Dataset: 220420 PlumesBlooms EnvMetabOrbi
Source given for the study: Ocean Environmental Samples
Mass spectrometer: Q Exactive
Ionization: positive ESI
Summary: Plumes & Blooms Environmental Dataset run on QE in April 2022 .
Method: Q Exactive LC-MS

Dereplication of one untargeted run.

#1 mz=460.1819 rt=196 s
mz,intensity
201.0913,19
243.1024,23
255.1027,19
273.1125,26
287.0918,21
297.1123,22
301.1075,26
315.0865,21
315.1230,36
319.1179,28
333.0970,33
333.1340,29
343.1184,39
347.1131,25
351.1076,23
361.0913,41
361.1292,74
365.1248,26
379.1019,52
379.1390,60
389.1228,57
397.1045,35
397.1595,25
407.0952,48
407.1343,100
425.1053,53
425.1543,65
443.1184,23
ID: The ion is C20H30NO11+. Estimated probability 0.99.
Annotated peaks: 407.1343 C20H23O9+ (loss of 2 H2O + NH3); 389.1228 C20H21O8+ (loss of H9NO3); 379.1390 C19H23O8+ (loss of CH7NO3); 379.1019 C18H19O9+ (loss of C2H11NO2); 361.1292 C19H21O7+ (loss of CH9NO4); 361.0913 C18H17O8+ (loss of C2H13NO3); 351.1076 C17H19O8+; 347.1131 C18H19O7+; 343.1184 C19H19O6+; 333.1340 C18H21O6+; 333.0970 C17H17O7+; 319.1179 C17H19O6+; 315.1230 C18H19O5+; 315.0865 C17H15O6+; 301.1075 C17H17O5+; 297.1123 C18H17O4+; 243.1024 C15H15O3+; 201.0913 C13H13O2+

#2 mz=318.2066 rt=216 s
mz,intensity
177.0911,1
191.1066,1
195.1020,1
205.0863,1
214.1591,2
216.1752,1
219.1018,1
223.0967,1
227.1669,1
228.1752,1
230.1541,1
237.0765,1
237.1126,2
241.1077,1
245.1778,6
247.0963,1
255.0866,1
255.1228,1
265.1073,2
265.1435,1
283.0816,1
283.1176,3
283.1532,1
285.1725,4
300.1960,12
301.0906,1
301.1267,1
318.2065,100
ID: The ion is C19H28NO3+. Estimated probability 0.95.
Annotated peaks: 318.2065 C19H28NO3+ precursor; 300.1960 C19H26NO2+ (loss of H2O); 285.1725 C18H23NO2+•; 245.1778 C16H23NO+•; 230.1541 C15H20NO+ (loss of C4H8O2); 228.1752 C16H22N+ (loss of C3H6O3); 219.1018 C13H15O3+ (loss of C6H13N); 216.1752 C15H22N+; 214.1591 C15H20N+; 205.0863 C12H13O3+; 195.1020 C11H15O3+; 191.1066 C12H15O2+; 177.0911 C11H13O2+

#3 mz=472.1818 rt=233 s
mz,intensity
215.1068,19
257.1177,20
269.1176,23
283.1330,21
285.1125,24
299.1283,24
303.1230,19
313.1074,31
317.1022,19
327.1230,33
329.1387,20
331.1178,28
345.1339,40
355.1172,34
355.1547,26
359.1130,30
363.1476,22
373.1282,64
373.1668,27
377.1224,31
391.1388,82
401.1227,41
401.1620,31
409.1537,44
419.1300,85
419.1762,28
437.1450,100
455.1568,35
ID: Ion C21H30NO11+, likely [M+NH4]+ of C21H26O11; structure open. Estimated probability 0.98.
Annotated peaks: 455.1568 C21H27O11+ (loss of NH3); 437.1450 C21H25O10+ (loss of H2O + NH3); 401.1227 C21H21O8+ (loss of H9NO3); 391.1388 C20H23O8+ (loss of CH7NO3); 373.1282 C20H21O7+ (loss of CH9NO4); 359.1130 C19H19O7+; 355.1172 C20H19O6+; 345.1339 C19H21O6+; 331.1178 C18H19O6+; 329.1387 C19H21O5+; 327.1230 C19H19O5+; 313.1074 C18H17O5+; 303.1230 C17H19O5+; 299.1283 C18H19O4+; 283.1330 C18H19O3+; 257.1177 C16H17O3+; 215.1068 C14H15O2+

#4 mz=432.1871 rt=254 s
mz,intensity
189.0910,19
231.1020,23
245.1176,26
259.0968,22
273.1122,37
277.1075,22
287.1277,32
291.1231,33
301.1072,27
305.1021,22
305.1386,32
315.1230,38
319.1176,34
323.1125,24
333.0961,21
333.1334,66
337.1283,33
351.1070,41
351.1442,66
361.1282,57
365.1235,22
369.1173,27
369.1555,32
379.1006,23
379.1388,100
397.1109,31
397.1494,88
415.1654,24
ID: Ion C19H30NO10+, likely [M+NH4]+ of C19H26O10; structure open. Estimated probability 0.97.
Annotated peaks: 397.1494 C19H25O9+ (loss of H2O + NH3); 379.1388 C19H23O8+ (loss of 2 H2O + NH3); 369.1555 C18H25O8+ (loss of CH5NO2); 365.1235 C18H21O8+ (loss of CH9NO2); 361.1282 C19H21O7+ (loss of H9NO3); 351.1442 C18H23O7+ (loss of CH7NO3); 351.1070 C17H19O8+ (loss of C2H11NO2); 337.1283 C17H21O7+ (loss of C2H9NO3); 333.1334 C18H21O6+ (loss of CH9NO4); 323.1125 C16H19O7+; 319.1176 C17H19O6+; 315.1230 C18H19O5+; 305.1386 C17H21O5+; 305.1021 C16H17O6+; 301.1072 C17H17O5+; 291.1231 C16H19O5+; 287.1277 C17H19O4+; 273.1122 C16H17O4+; 231.1020 C14H15O3+; 189.0910 C12H13O2+

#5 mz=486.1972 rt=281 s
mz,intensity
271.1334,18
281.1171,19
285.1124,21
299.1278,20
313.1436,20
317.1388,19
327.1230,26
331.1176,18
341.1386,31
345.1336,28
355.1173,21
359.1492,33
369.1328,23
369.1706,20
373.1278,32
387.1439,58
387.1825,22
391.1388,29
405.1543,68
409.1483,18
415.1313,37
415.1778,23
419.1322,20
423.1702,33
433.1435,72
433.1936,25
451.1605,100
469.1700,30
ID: Ion C22H32NO11+, likely [M+NH4]+ of C22H28O11; structure open. Estimated probability 0.94.
Annotated peaks: 469.1700 C22H29O11+ (loss of NH3); 451.1605 C22H27O10+ (loss of H2O + NH3); 405.1543 C21H25O8+ (loss of CH7NO3); 391.1388 C20H23O8+ (loss of C2H9NO3); 387.1439 C21H23O7+ (loss of CH9NO4); 373.1278 C20H21O7+; 369.1328 C21H21O6+; 359.1492 C20H23O6+; 355.1173 C20H19O6+; 345.1336 C19H21O6+; 341.1386 C20H21O5+; 327.1230 C19H19O5+; 317.1388 C18H21O5+; 313.1436 C19H21O4+; 271.1334 C17H19O3+
